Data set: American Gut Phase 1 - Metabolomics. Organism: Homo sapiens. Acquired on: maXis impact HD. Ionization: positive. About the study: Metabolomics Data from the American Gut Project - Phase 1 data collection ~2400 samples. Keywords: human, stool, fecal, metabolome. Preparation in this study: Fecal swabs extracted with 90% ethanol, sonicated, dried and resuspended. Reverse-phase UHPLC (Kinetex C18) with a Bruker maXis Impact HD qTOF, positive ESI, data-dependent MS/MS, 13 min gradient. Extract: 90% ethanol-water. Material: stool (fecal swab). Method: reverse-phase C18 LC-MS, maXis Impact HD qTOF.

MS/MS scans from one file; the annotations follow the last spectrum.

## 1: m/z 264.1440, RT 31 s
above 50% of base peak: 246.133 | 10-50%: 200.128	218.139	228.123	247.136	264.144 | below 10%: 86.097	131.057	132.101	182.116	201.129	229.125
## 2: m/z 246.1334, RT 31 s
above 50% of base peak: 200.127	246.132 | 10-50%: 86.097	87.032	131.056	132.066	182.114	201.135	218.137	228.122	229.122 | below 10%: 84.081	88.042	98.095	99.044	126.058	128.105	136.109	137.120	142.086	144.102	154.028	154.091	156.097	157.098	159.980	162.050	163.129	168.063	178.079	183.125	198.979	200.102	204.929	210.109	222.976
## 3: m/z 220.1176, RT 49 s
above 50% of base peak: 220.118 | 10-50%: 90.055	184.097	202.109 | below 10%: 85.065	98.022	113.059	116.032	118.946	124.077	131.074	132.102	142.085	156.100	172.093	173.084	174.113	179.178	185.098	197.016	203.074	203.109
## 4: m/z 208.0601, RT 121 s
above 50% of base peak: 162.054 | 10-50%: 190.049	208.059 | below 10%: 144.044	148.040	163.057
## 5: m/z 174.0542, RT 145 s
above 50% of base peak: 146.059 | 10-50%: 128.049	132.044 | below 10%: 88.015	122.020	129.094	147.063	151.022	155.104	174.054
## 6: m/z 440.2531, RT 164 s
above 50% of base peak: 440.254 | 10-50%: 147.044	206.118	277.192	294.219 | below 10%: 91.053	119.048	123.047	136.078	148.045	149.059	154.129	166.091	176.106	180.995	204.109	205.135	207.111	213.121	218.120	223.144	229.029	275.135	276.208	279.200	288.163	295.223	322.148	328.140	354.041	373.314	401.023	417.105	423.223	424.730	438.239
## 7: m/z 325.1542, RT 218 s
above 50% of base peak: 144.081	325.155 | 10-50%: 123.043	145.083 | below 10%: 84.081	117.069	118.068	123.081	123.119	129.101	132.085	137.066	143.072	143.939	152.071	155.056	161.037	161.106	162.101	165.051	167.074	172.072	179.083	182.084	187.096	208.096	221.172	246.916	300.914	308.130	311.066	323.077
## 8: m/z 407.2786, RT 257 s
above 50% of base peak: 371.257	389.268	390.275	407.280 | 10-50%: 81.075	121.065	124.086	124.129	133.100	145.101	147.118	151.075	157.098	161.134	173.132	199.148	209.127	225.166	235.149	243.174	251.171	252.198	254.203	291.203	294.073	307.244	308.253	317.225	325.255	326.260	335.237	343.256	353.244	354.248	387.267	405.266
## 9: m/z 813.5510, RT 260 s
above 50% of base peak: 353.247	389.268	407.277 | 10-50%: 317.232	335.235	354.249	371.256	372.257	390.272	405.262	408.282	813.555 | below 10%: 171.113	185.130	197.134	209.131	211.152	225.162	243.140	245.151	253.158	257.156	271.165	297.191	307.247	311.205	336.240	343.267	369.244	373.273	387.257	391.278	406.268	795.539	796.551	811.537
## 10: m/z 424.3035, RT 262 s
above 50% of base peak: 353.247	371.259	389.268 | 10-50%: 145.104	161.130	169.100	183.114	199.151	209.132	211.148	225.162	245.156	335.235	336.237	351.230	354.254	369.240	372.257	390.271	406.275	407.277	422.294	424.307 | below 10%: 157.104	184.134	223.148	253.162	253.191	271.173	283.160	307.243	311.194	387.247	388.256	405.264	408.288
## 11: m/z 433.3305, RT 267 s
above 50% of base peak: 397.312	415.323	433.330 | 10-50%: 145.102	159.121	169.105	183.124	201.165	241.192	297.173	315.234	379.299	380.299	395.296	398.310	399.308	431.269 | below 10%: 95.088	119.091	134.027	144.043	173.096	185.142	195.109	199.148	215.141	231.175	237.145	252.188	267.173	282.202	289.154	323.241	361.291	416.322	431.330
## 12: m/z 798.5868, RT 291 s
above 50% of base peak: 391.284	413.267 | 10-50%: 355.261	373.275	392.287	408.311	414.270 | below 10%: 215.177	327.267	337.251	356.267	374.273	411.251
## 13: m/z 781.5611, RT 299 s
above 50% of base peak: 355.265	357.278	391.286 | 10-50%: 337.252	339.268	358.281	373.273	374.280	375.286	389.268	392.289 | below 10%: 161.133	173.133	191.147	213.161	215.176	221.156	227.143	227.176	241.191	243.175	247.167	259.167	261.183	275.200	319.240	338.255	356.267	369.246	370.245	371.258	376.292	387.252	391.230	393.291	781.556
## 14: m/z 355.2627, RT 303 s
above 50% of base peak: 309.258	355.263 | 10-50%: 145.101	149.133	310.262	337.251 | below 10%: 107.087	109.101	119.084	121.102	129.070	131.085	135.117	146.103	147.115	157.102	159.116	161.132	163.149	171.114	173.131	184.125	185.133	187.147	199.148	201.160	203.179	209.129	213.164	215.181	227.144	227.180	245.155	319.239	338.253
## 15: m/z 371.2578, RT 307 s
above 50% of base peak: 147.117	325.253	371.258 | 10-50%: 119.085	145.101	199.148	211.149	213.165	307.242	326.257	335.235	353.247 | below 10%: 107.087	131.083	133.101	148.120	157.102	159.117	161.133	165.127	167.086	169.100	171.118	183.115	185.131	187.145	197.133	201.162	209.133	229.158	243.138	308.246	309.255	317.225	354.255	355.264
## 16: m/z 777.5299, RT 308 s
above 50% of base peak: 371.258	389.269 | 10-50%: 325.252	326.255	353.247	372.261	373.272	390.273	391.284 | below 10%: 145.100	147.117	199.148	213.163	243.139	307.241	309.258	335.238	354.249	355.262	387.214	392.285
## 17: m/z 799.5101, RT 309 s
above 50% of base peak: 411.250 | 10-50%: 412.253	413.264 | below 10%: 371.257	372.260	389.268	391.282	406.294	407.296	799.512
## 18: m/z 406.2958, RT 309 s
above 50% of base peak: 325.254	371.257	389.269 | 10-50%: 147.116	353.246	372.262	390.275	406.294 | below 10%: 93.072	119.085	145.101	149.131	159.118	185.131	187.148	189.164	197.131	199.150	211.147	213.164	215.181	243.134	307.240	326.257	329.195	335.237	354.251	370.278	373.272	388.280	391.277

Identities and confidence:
1 (264.1440): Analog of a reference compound (CC(C)CC(NC(C=O)C(O)C(O)C(O)CO)C(=O)O); mass difference -30.0106, -CH2O. (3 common, 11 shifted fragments) That gives C11H21NO6 ([M+H]+). The scaffold is a hypothesis.
Peak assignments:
- 264.144 C11H22NO6+ (precursor)
- 246.133 C11H20NO5+ (H2O lost)
- 228.123 C11H18NO4+ (2 H2O lost)
- 218.139 C10H20NO4+ (CH2O2 lost)
- 200.128 C10H18NO3+ (CH2O2 + H2O lost)
- 132.101 C6H14NO2+
- 86.097 C5H12N+
2 (246.1334): The ion is C11H20NO5+.
Peak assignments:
- 246.132 C11H20NO5+ (precursor)
- 228.122 C11H18NO4+ (H2O lost)
- 200.127 C10H18NO3+ (CH2O2 lost)
- 144.102 C7H14NO2+
- 142.086 C7H12NO2+
- 132.066 C5H10NO3+
- 99.044 C5H7O2+
- 86.097 C5H12N+
- 84.081 C5H10N+
3 (220.1176): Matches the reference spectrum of pantothenic acid. Formula C9H17NO5, ion [M+H]+, structure CC(C)(CO)C(O)C(=O)NCCC(=O)O.
Peak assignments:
- 220.118 C9H18NO5+ (precursor)
- 202.109 C9H16NO4+ (H2O lost)
- 184.097 C9H14NO3+ (2 H2O lost)
- 174.113 C8H16NO3+ (CH2O2 lost)
- 90.055 C3H8NO2+
- 85.065 C5H9O+
4 (208.0601): Likely formula C10H9NO4 ([M+H]+, ion C10H10NO4+).
Ranked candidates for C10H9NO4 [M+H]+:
- 2-(6-hydroxy-2-oxo-1,3-dihydroindol-3-yl)acetic acid, O=C(O)CC1C(=O)Nc2cc(O)ccc21: 8%
- 2-(7-hydroxy-2-oxo-1,3-dihydroindol-3-yl)acetic acid, O=C(O)CC1C(=O)Nc2c(O)cccc21: 7%
- 2-(5-hydroxy-2-oxo-1,3-dihydroindol-3-yl)acetic acid, O=C(O)CC1C(=O)Nc2ccc(O)cc21 (in silico): 5%
- none of these: 80%
Peak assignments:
- 208.059 C10H10NO4+ (precursor)
- 190.049 C10H8NO3+ (H2O lost)
- 162.054 C9H8NO2+ (CH2O2 lost)
5 (174.0542): The ion is C10H8NO2+.
Ranked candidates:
- (2-oxo-2,3-dihydro-1H-indol-3-yl)acetic acid, O=C(O)CC1C(O)=Nc2ccccc21 as [M+H-H2O]+: 26%
- N-Phenylmaleimide, O=C1C=CC(=O)N1c1ccccc1 as [M+H]+: 4%
- none of these: 70%
Peak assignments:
- 174.054 C10H8NO2+ (precursor)
- 146.059 C9H8NO+ (CO lost)
- 132.044 C8H6NO+ (C2H2O lost)
- 128.049 C9H6N+ (CH2O2 lost)
6 (440.2531): The ion is C25H34N3O4+.
Peak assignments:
- 440.254 C25H34N3O4+ (precursor)
- 294.219 C16H28N3O2+
- 277.192 C16H25N2O2+
- 223.144 C12H19N2O2+
- 206.118 C12H16NO2+
- 205.135 C12H17N2O+
- 176.106 C11H14NO+
- 149.059 C9H9O2+
- 147.044 C9H7O2+
7 (325.1542): Likely formula C19H20N2O3 ([M+H]+, ion C19H21N2O3+). Class: Indoles and derivatives.
Ranked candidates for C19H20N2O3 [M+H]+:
- N-[2-(1H-indol-3-yl)ethyl]-2-(4-methoxyphenoxy)acetamide, COc1ccc(OCC(=O)NCCc2c[nH]c3ccccc23)cc1: 6%
- O=C(CCc1ccc(O)c(O)c1)NCCc1c[nH]c2ccccc12 (in silico): 4%
- O=C(CCc1cc(O)cc(O)c1)NCCc1c[nH]c2ccccc12 (in silico): 3%
- none of these: 87%
Peak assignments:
- 325.155 C19H21N2O3+ (precursor)
- 208.096 C11H14NO3+
- 179.083 C9H11N2O2+
- 144.081 C10H10N+
- 123.081 C8H11O+
- 117.069 C9H9+
- 84.081 C5H10N+
8 (407.2786): The ion is C24H39O5+. Class: Steroids and steroid derivatives.
Peak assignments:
- 407.280 C24H39O5+ (precursor)
- 390.275 C24H38O4+•
- 389.268 C24H37O4+ (H2O lost)
- 371.257 C24H35O3+ (2 H2O lost)
- 335.237 C24H31O+ (H8O4 lost)
- 326.260 C23H34O+•
- 325.255 C23H33O+ (CH6O4 lost)
- 317.225 C24H29+ (H10O5 lost)
- 254.203 C19H26+•
- 243.174 C17H23O+
- 199.148 C15H19+
- 173.132 C13H17+
- 161.134 C12H17+
- 151.075 C9H11O2+
- 147.118 C11H15+
- 145.101 C11H13+
- 133.100 C10H13+
- 121.065 C8H9O+
9 (813.5510): The ion is C48H77O10+. Class: Steroids and steroid derivatives.
Peak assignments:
- 813.555 C48H77O10+ (precursor)
- 795.539 C48H75O9+ (H2O lost)
- 407.277 C24H39O5+
- 405.262 C24H37O5+
- 389.268 C24H37O4+
- 369.244 C24H33O3+
- 353.247 C24H33O2+
- 335.235 C24H31O+
- 317.232 C17H33O5+
- 311.205 C14H31O7+
- 307.247 C16H35O5+
- 297.191 C13H29O7+
- 253.158 C18H21O+
10 (424.3035): Likely formula C24H38O5 ([M+NH4]+, ion C24H42NO5+). Class: Steroids and steroid derivatives.
Ranked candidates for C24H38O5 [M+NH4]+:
- 7-Ketodeoxycholic acid, CC(CCC(=O)O)C1CCC2C3C(=O)CC4CC(O)CCC4(C)C3CC(O)C12C: 30%
- 3alpha,12beta-Dihydroxy-11-oxo-5beta-cholan-24-oic Acid, CC(CCC(=O)O)C1CCC2C3CCC4CC(O)CCC4(C)C3C(=O)C(O)C12C: 4%
- none of these: 66%
Peak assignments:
- 424.307 C24H42NO5+ (precursor)
- 407.277 C24H39O5+ (NH3 lost)
- 389.268 C24H37O4+ (H2O + NH3 lost)
- 371.259 C24H35O3+ (2 H2O + NH3 lost)
- 354.254 C24H34O2+•
- 353.247 C24H33O2+ (H9NO3 lost)
- 335.235 C24H31O+ (H11NO4 lost)
- 307.243 C23H31+
- 223.148 C17H19+
- 211.148 C16H19+
- 209.132 C16H17+
- 184.134 C10H18NO2+
- 169.100 C13H13+
11 (433.3305): The ion is C27H45O4+. Class: Steroids and steroid derivatives.
Peak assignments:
- 433.330 C27H45O4+ (precursor)
- 415.323 C27H43O3+ (H2O lost)
- 397.312 C27H41O2+ (2 H2O lost)
- 379.299 C27H39O+ (3 H2O lost)
- 361.291 C27H37+ (H8O4 lost)
- 231.175 C16H23O+
- 201.165 C15H21+
- 199.148 C15H19+
- 173.096 C12H13O+
- 145.102 C11H13+
12 (798.5868): The ion is C48H80NO8+. Another ion of the same compound would help confirm this.
Peak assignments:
- 413.267 C26H37O4+
- 408.311 C24H42NO4+
- 391.284 C24H39O4+
- 373.275 C24H37O3+
- 355.261 C24H35O2+
- 337.251 C24H33O+
- 327.267 C23H35O+
13 (781.5611): The ion is C48H77O8+. Class: Steroids and steroid derivatives.
Peak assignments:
- 781.556 C48H77O8+ (precursor)
- 391.286 C24H39O4+
- 391.230 C19H35O8+
- 389.268 C24H37O4+
- 387.252 C24H35O4+
- 374.280 C24H38O3+•
- 373.273 C24H37O3+
- 369.246 C17H37O8+
- 357.278 C24H37O2+
- 355.265 C24H35O2+
- 339.268 C24H35O+
- 337.252 C24H33O+
- 319.240 C24H31+
14 (355.2627): The ion is C24H35O2+. Class: Steroids and steroid derivatives. Possibly formed in the source. Co-elutes with 13, which gives this ion as a fragment: possibly formed in the source.
Peak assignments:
- 355.263 C24H35O2+ (precursor)
- 337.251 C24H33O+ (H2O lost)
- 309.258 C23H33+ (CH2O2 lost)
- 245.155 C16H21O2+
- 227.180 C17H23+
- 227.144 C16H19O+
- 213.164 C16H21+
- 199.148 C15H19+
- 187.147 C14H19+
- 161.132 C12H17+
- 159.116 C12H15+
- 149.133 C11H17+
- 145.101 C11H13+
- 135.117 C10H15+
- 131.085 C10H11+
15 (371.2578): The ion is C24H35O3+. Class: Steroids and steroid derivatives. Possibly formed in the source.
Peak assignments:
- 371.258 C24H35O3+ (precursor)
- 353.247 C24H33O2+ (H2O lost)
- 335.235 C24H31O+ (2 H2O lost)
- 325.253 C23H33O+ (CH2O2 lost)
- 317.225 C24H29+ (3 H2O lost)
- 307.242 C23H31+ (CH2O2 + H2O lost)
- 243.138 C16H19O2+
- 229.158 C16H21O+
- 213.165 C16H21+
- 211.149 C16H19+
- 209.133 C16H17+
- 199.148 C15H19+
- 197.133 C15H17+
- 171.118 C13H15+
- 167.086 C13H11+
- 165.127 C11H17O+
- 161.133 C12H17+
- 159.117 C12H15+
- 157.102 C12H13+
- 147.117 C11H15+
- 145.101 C11H13+
- 133.101 C10H13+
- 119.085 C9H11+
16 (777.5299): The ion is C48H73O8+.
Peak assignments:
- 391.284 C24H39O4+
- 389.269 C24H37O4+
- 373.272 C24H37O3+
- 371.258 C24H35O3+
- 355.262 C24H35O2+
- 353.247 C24H33O2+
- 335.238 C24H31O+
- 325.252 C23H33O+
- 309.258 C23H33+
- 307.241 C23H31+
- 199.148 C15H19+
- 147.117 C11H15+
17 (799.5101): The ion is C48H72NaO8+. Class: Steroids and steroid derivatives.
Peak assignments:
- 799.512 C48H72NaO8+ (precursor)
- 411.250 C24H36NaO4+
- 407.296 C28H39O2+
18 (406.2958): The ion is C24H40NO4+.
Peak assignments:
- 406.294 C24H40NO4+ (precursor)
- 389.269 C24H37O4+ (NH3 lost)
- 371.257 C24H35O3+ (H2O + NH3 lost)
- 353.246 C24H33O2+ (2 H2O + NH3 lost)
- 335.237 C24H31O+ (H9NO3 lost)
- 325.254 C23H33O+ (CH7NO3 lost)
- 215.181 C16H23+
- 213.164 C16H21+
- 189.164 C14H21+
- 159.118 C12H15+
- 147.116 C11H15+
- 145.101 C11H13+
- 119.085 C9H11+
